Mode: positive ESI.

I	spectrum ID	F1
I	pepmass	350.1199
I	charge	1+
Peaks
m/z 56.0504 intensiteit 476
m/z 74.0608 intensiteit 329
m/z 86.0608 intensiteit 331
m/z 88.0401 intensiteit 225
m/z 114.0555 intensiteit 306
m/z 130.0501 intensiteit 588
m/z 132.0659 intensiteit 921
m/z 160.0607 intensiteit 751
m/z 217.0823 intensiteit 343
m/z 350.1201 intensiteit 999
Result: Ion C12H20N3O9+, likely [M+H]+ of C12H19N3O9; structure open. Estimated probability 1.00. It comes off at 1.0 min.
Peak formulas, by exact mass: 350.1201 precursor | 217.0823 C8H13N2O5+ | 160.0607 C6H10NO4+ | 132.0659 C5H10NO3+ | 130.0501 C5H8NO3+ | 114.0555 C5H8NO2+ | 88.0401 C3H6NO2+ | 86.0608 C4H8NO+ | 74.0608 C3H8NO+ | 56.0504 C3H6N+
Ranked candidates for C12H19N3O9 [M+H]+: O=C(O)CNC(=O)CN(CCN(CC(=O)O)CC(=O)O)CC(=O)O (in silico) (0.22) | other (0.78)

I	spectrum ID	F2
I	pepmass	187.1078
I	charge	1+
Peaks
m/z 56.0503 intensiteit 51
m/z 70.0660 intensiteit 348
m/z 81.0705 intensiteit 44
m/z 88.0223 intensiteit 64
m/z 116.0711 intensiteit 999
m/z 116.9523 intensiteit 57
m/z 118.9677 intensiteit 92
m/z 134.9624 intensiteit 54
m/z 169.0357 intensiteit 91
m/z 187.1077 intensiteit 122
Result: Ion C8H15N2O3+, likely [M+H]+ of C8H14N2O3; structure open. Class: Carboxylic acids and derivatives. Estimated probability 0.97. It comes off at 1.2 min.
Peak formulas, by exact mass: 187.1077 precursor | 116.0711 C5H10NO2+ loss of C3H5NO | 81.0705 C6H9+ | 70.0660 C4H8N+ | 56.0503 C3H6N+
Ranked candidates for C8H14N2O3 [M+H]+: Alanyl-proline, CC(N)C(=O)N1CCCC1C(=O)O (0.47) | 1-[2-(methylamino)acetyl]pyrrolidine-2-carboxylic acid, CNCC(=O)N1CCCC1C(=O)O (0.08) | other (0.45)

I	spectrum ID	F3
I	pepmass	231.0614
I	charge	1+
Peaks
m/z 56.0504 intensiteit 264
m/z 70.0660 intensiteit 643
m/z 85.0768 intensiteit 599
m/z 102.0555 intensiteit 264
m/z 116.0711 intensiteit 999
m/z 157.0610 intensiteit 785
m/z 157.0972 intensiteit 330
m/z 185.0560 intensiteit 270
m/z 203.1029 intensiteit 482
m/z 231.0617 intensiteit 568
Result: Level 4: C8H10N2O6 | [M+H]+. It comes off at 1.2 min.
Peak formulas, by exact mass: 231.0617 precursor | 185.0560 C7H9N2O4+ loss of CH2O2 | 157.0610 C6H9N2O3+ loss of C2H2O3 | 116.0711 C5H10NO2+ | 102.0555 C4H8NO2+ | 85.0768 C4H9N2+ | 70.0660 C4H8N+ | 56.0504 C3H6N+

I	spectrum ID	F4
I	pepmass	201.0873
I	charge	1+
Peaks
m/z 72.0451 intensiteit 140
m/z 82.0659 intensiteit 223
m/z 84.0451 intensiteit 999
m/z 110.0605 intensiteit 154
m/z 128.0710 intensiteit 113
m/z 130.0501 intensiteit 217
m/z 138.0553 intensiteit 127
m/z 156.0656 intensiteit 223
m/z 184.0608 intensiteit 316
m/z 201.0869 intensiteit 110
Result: Ion formula C8H13N2O4+; adduct and structure open. Estimated probability 0.99. It comes off at 1.3 min.
Peak formulas, by exact mass: 201.0869 precursor | 184.0608 C8H10NO4+ loss of NH3 | 156.0656 C7H10NO3+ loss of CH3NO | 138.0553 C7H8NO2+ loss of CH5NO2 | 130.0501 C5H8NO3+ loss of C3H5NO | 128.0710 C6H10NO2+ loss of C2H3NO2 | 110.0605 C6H8NO+ loss of C2H5NO3 | 84.0451 C4H6NO+ | 82.0659 C5H8N+ | 72.0451 C3H6NO+

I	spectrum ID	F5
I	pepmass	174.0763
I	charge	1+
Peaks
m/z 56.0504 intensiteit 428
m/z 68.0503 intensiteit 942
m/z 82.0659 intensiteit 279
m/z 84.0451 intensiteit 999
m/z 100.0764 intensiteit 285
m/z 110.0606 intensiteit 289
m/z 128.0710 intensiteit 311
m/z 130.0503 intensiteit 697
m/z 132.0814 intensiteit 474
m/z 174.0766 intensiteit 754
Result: Ion formula C7H12NO4+; adduct and structure open. Estimated probability 0.99. It comes off at 1.7 min.
Peak formulas, by exact mass: 174.0766 precursor | 130.0503 C5H8NO3+ loss of C2H4O | 128.0710 C6H10NO2+ loss of CH2O2 | 110.0606 C6H8NO+ loss of CH2O2 + H2O | 100.0764 C5H10NO+ loss of C2H2O3 | 84.0451 C4H6NO+ loss of C3H6O3 | 82.0659 C5H8N+ loss of C2H4O4 | 68.0503 C4H6N+ | 56.0504 C3H6N+

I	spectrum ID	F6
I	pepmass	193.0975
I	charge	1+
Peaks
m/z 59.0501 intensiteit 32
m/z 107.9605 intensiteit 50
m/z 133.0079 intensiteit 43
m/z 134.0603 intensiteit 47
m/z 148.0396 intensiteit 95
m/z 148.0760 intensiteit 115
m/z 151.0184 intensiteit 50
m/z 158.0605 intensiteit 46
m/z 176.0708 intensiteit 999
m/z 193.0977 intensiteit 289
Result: Tentative composition C10H13N2O2+. Estimated probability 0.68. It comes off at 1.8 min.
Peak formulas, by exact mass: 193.0977 precursor | 176.0708 C10H10NO2+ loss of NH3 | 158.0605 C10H8NO+ loss of H2O + NH3 | 148.0760 C9H10NO+ loss of CH3NO | 148.0396 C8H6NO2+ loss of C2H7N | 134.0603 C8H8NO+ loss of C2H5NO
Ranked candidates for C10H12N2O2 [M+H]+: 3-(2-aminoethyl)-5-hydroxy-1,3-dihydroindol-2-one, NCCC1C(=O)Nc2ccc(O)cc21 (0.33) | other (0.67)

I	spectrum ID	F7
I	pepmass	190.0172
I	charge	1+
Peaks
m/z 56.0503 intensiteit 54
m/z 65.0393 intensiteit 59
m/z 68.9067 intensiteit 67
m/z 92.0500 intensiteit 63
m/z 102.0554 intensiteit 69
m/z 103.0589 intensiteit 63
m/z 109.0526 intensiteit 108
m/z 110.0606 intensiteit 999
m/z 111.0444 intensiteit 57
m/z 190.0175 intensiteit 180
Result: Ion C6H8NO4S+, likely [M+H]+ of C6H7NO4S; structure open. Class: Organic sulfuric acids and derivatives. Estimated probability 0.99. It comes off at 1.9 min.
Peak formulas, by exact mass: 190.0175 precursor | 111.0444 C6H7O2+ loss of HNO2S | 110.0606 C6H8NO+ loss of SO3 | 109.0526 C6H7NO+• | 102.0554 C4H8NO2+ loss of C2O2S | 92.0500 C6H6N+ loss of H2O4S | 65.0393 C5H5+ | 56.0503 C3H6N+
Ranked candidates for C6H7NO4S [M+H]+: 2-Aminophenyl sulfate, Nc1ccccc1OS(=O)(=O)O (0.10) | 4-aminophenyl hydrogen sulfate, Nc1ccc(OS(=O)(=O)O)cc1 (0.06) | other (0.84)

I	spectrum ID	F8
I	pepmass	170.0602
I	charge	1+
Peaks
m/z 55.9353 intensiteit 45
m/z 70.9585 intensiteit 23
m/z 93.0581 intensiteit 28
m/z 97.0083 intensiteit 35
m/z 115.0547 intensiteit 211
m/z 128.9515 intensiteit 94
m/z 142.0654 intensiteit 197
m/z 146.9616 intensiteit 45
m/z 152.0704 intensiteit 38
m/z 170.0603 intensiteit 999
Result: Ion formula C11H8NO+; adduct and structure open. Possibly formed in the source. Estimated probability 1.00. It comes off at 4.6 min.
Peak formulas, by exact mass: 170.0603 precursor | 142.0654 C10H8N+ loss of CO | 115.0547 C9H7+ loss of C2HNO

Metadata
Sample origin: Mus musculus domesticus
Mass spectrometer: Q Exactive
Sample: material: serum
Data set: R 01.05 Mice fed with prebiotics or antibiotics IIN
